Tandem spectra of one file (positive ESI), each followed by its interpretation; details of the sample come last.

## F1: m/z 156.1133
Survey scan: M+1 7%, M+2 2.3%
+++ (over 40%): m/z 111.0917 [C6H11N2+ (CH3NO lost)]
++ (10 to 40%): m/z 84.0809 [C5H10N+ (C2H4N2O lost)], 156.1133 [C7H14N3O+ (precursor)]
+ (up to 10%): m/z 112.0758 [C6H10NO+ (CH4N2 lost)]
Identity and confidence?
Likely formula C7H13N3O ([M+H]+, ion C7H14N3O+). Estimated probability 0.71. RT = 5.9 min CE 30.

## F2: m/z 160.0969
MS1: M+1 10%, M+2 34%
+++ (over 40%): m/z 100.0758 [C5H10NO+ (C2H4O2 lost)], 160.0970 [C7H14NO3+ (precursor)]
++ (10 to 40%): m/z 117.0574, 145.0524
+ (up to 10%): m/z 95.0492 [C6H7O+ (CH7NO2 lost)], 128.0496
Best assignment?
Likely formula C7H13NO3 ([M+H]+, ion C7H14NO3+). Estimated probability 0.96. RT = 5.8 min CE 30.
Ranked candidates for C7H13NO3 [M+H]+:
- 3-morpholin-4-ylpropanoic acid, O=C(O)CCN1CCOCC1: 0.24
- none of these: 0.76

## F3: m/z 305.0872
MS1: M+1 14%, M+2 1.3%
+++ (over 40%): m/z 125.0235 [C6H5O3+], 143.0341 [C6H7O4+]
++ (10 to 40%): m/z 85.0285 [C4H5O2+], 136.0758, 152.0707, 164.0707, 182.0815
+ (up to 10%): m/z 97.0286 [C5H5O2+]
Best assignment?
Likely formula C12H16O9 ([M+H]+, ion C12H17O9+). Estimated probability 0.99. RT = 5.8 min CE 30.

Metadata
Species: Arabidopsis thaliana
Mass spectrometer: Thermo Q Exactive HF hybrid Orbitrap
Material: plant tissue
Method: HILIC amide, positive mode
Study: Arabidopsis Nit1 knockout metabolomics
